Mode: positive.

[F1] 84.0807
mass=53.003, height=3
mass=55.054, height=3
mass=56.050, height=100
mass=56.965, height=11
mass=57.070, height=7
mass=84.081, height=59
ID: Fragments: 57.070 C4H9+, 56.050 C3H6N+. The ion is C5H10N+. It comes off at 2.5 min.

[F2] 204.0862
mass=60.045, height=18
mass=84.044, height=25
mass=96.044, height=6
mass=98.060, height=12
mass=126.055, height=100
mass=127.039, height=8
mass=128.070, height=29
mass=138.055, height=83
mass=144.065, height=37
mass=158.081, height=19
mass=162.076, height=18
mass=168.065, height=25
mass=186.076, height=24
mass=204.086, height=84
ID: The ion is C8H14NO5+. Likely class: Organooxygen compounds. It comes off at 2.6 min.

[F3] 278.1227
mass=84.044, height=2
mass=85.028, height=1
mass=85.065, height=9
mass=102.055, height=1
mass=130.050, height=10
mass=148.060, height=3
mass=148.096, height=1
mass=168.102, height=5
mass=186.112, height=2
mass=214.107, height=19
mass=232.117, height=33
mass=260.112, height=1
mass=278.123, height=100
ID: C11H20NO7+; most likely C11H19NO7 as [M+H]+. No structure assigned. Likely class: Carboxylic acids and derivatives. It comes off at 2.7 min.

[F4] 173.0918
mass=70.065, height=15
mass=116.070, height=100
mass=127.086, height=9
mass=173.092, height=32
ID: Assigned ions: 116.070 C5H10NO2+, 70.065 C4H8N+. [M+H]+ of C7H12N2O3: Glycyl-L-proline, NCC(=O)N1CCCC1C(=O)O, or an isomer much like it. Likely class: Carboxylic acids and derivatives. It comes off at 2.7 min.
Possible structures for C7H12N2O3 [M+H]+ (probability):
  Glycyl-L-proline, NCC(=O)N1CCCC1C(=O)O 0.90
  something else 0.10

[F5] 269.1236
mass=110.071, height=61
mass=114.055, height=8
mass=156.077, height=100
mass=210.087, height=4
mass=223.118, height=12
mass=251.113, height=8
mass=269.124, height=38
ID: C11H16N4O4, seen as [M+H]+. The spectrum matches N-Acetyl-L-carnosine, CC(=O)NCCC(=O)NC(Cc1cnc[nH]1)C(=O)O (MSI level 2). Compound class: Organic acids and derivatives > Peptidomimetics. It comes off at 2.7 min.

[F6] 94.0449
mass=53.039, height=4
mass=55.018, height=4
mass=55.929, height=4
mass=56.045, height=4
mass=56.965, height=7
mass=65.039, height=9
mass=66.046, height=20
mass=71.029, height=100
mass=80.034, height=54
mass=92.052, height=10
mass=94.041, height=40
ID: Unassigned. It comes off at 3.0 min.

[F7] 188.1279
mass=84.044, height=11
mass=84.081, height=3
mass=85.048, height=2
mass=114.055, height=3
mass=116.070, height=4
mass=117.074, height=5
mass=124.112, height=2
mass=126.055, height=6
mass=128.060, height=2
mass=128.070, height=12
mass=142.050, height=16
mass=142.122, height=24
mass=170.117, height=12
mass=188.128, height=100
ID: Assigned ions: 142.122 C8H16NO+, 128.070 C6H10NO2+. C9H18NO3+; most likely C9H17NO3 as [M+H]+. No structure assigned. Likely class: Carboxylic acids and derivatives. It comes off at 3.1 min.
Possible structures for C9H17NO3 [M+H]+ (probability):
  1-(2-hydroxybutyl)pyrrolidine-2-carboxylic acid, CCC(O)CN1CCCC1C(=O)O 0.32
  1-(3-hydroxybutan-2-yl)pyrrolidine-2-carboxylic acid, CC(O)C(C)N1CCCC1C(=O)O 0.23
  1-(3-hydroxybutyl)pyrrolidine-2-carboxylic acid, CC(O)CCN1CCCC1C(=O)O 0.05
  1-(3-hydroxy-2-methylpropyl)pyrrolidine-2-carboxylic acid, CC(CO)CN1CCCC1C(=O)O 0.04
  something else 0.36

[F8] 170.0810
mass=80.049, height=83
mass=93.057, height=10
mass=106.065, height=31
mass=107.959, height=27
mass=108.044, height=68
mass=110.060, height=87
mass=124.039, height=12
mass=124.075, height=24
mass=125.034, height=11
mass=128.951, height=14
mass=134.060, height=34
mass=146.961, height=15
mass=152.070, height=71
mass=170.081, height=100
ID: The ion is C8H12NO3+. It comes off at 3.8 min.

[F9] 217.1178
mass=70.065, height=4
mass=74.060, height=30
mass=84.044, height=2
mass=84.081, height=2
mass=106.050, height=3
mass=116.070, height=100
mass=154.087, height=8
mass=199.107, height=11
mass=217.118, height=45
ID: Tentative: H-thr-pro-oh (C9H16N2O4, [M+H]+), C(C)(O)C(N)C(=O)N1CCCC1C(=O)O, or a close isomer. (Organic acids and derivatives > Carboxylic acids and derivatives). It comes off at 3.9 min.

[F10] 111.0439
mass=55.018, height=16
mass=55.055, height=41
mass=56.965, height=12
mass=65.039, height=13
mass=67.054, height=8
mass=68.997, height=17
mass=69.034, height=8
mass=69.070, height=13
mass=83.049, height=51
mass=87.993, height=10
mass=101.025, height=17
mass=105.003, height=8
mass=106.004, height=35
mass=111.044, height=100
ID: Peaks explained: 83.049 C5H7O+, 68.997 C3HO2+, 55.055 C4H7+. The ion is C6H7O2+. It comes off at 3.9 min.
Possible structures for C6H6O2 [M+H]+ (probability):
  Resorcinol, Oc1cccc(O)c1 0.33
  Hydroquinone, Oc1ccc(O)cc1 0.05
  something else 0.62

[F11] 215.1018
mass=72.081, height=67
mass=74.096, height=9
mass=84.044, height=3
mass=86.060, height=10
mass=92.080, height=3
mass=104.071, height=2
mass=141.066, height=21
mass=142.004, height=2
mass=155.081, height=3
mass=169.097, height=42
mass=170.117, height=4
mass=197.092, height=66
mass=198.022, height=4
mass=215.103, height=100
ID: Peaks explained: 197.092 C9H13N2O3+, 169.097 C8H13N2O2+, 72.081 C4H10N+. C9H15N2O4+; most likely C9H14N2O4 as [M+H]+. No structure assigned. It comes off at 4.1 min.

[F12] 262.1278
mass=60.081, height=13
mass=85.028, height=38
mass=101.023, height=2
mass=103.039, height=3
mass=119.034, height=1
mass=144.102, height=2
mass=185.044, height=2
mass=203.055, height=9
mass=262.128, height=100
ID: CAR 4:1;O2, C11H19NO6, [M+H]+ (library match). Only the carbons, unsaturation and extra oxygens of the chain are known. Belongs to acylcarnitine. It comes off at 4.1 min.

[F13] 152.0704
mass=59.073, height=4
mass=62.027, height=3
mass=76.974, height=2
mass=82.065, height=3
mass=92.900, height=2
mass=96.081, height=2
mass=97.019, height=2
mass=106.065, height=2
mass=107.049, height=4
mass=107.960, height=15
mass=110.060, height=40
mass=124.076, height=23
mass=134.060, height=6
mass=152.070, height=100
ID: Main product ions: 134.060 C8H8NO+, 124.076 C7H10NO+, 110.060 C6H8NO+, 107.049 C7H7O+. The ion is C8H10NO2+. It comes off at 4.2 min.

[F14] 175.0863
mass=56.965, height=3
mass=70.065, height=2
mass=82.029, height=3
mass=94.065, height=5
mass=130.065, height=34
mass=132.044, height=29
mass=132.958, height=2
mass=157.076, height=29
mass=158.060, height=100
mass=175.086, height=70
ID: C10H11N2O+; most likely C10H10N2O as [M+H]+. No structure assigned. It comes off at 4.2 min.

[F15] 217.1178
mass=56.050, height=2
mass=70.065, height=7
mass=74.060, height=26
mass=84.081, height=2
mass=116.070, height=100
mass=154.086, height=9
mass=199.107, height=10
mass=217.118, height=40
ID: [M+H]+, C9H16N2O4, C(C)(O)C(N)C(=O)N1CCCC1C(=O)O, H-thr-pro-oh [level 2]. Class: Organic acids and derivatives > Carboxylic acids and derivatives. It comes off at 4.3 min.

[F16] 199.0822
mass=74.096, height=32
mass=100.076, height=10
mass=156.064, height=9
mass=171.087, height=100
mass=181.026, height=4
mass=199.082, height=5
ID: C7H11N4O3+; most likely C7H10N4O3 as [M+H]+. No structure assigned. Likely class: Diazines. It comes off at 4.3 min.
Possible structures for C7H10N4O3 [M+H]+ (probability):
  6-Amino-5-(N-methylformylamino)-1-methyluracil, CN(C=O)c1c(N)n(C)c(=O)[nH]c1=O 0.23
  something else 0.77

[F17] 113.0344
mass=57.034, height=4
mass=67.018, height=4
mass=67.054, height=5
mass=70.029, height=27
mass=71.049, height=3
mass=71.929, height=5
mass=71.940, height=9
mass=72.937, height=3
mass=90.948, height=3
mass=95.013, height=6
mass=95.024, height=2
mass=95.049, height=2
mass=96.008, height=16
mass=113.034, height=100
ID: C4H5N2O2+; most likely C4H4N2O2 as [M+H]+. No structure assigned. It comes off at 4.4 min.
Possible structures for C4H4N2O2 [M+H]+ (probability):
  Uracil, O=c1cc[nH]c(=O)[nH]1 0.50
  something else 0.50

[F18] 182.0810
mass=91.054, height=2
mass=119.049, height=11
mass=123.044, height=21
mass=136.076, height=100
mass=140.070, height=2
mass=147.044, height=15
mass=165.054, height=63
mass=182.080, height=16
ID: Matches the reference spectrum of Tyrosine. Formula C9H11NO3, ion [M+H]+, structure NC(Cc1ccc(O)cc1)C(=O)O. Compound class: Organic acids and derivatives / Carboxylic acids and derivatives. It comes off at 4.4 min.

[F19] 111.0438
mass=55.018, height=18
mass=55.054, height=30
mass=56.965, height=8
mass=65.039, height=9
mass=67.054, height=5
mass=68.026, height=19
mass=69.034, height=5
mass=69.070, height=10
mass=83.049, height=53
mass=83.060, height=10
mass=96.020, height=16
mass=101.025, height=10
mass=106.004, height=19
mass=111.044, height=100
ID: Main product ions: 83.049 C5H7O+, 65.039 C5H5+, 55.054 C4H7+, 55.018 C3H3O+. The ion is C6H7O2+. It comes off at 4.4 min.
Possible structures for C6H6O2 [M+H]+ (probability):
  Resorcinol, Oc1cccc(O)c1 0.32
  Hydroquinone, Oc1ccc(O)cc1 0.05
  something else 0.63

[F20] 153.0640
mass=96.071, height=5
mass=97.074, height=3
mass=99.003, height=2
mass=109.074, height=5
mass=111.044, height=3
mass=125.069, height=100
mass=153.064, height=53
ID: Unassigned. It comes off at 4.5 min.

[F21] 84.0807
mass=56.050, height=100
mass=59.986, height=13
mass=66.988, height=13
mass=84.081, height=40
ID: C5H10N+; most likely C5H9N as [M+H]+. No structure assigned. It comes off at 4.5 min.
Possible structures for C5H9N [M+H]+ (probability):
  Pentanenitrile, CCCCC#N 0.34
  2-Methylbutyronitrile, CCC(C)C#N 0.05
  something else 0.61

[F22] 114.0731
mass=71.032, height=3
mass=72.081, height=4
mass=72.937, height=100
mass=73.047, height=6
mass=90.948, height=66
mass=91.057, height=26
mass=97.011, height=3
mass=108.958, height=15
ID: No confident match or formula. It comes off at 4.6 min.

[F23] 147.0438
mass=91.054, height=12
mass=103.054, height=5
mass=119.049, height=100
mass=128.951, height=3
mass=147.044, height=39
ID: The ion is C9H7O2+. May be an in-source fragment. It comes off at 4.6 min.

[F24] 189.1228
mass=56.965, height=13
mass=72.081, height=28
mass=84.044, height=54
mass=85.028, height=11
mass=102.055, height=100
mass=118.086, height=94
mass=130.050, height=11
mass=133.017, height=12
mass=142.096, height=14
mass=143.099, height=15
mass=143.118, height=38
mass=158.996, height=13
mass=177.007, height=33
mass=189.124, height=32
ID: C8H17N2O3+; most likely C8H16N2O3 as [M+H]+. No structure assigned. Likely class: Carboxylic acids and derivatives. It comes off at 4.7 min.

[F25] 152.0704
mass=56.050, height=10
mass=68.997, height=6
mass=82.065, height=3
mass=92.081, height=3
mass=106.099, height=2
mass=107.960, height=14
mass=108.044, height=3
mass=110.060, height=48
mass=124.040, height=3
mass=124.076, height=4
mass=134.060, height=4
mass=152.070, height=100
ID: Assigned ions: 110.060 C6H8NO+, 56.050 C3H6N+. The ion is C8H10NO2+. It comes off at 4.8 min.

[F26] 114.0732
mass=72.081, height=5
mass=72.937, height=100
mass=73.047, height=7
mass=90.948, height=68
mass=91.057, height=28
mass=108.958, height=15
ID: Not annotated. It comes off at 4.8 min.

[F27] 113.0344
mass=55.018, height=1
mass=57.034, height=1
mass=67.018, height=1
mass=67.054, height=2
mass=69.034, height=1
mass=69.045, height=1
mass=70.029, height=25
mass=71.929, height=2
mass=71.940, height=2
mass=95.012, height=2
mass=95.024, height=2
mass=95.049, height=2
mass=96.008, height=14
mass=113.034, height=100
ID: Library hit: Uracil; C4H4N2O2; [M+H]+; [nH]1ccc(=O)[nH]c1=O. Regioisomers cannot be ruled out by MS2. (Organoheterocyclic compounds > Diazines). It comes off at 4.8 min.

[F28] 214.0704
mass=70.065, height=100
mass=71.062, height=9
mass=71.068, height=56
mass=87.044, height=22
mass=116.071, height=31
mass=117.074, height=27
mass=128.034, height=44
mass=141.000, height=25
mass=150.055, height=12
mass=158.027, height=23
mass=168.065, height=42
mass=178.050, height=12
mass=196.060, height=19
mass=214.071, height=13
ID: The ion is C9H12NO5+. It comes off at 4.9 min.

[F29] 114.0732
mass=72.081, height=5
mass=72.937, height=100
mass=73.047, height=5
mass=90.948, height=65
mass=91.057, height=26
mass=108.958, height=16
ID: No confident match or formula. It comes off at 4.9 min.

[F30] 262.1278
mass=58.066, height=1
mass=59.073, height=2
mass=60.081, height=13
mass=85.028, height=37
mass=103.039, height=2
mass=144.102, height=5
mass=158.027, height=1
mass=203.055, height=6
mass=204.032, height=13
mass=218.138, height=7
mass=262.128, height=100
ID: acylcarnitine; CAR 4:1;O2; C11H19NO6; [M+H]+. Only the carbons, unsaturation and extra oxygens of the chain are known. It comes off at 4.9 min.

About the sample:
Sample origin: Homo sapiens
Preparation in this study: UHPLC-MS/MS on Vanquish with Q-Exactive Orbitrap, positive polarity, data-dependent MS2 with different intensity/exclusion settings (IE0, IE1, IE2); pooled reference materials.
Run details: method: LC-MS/MS positive, data-dependent MS2 setting IE2; material: meconium
Project: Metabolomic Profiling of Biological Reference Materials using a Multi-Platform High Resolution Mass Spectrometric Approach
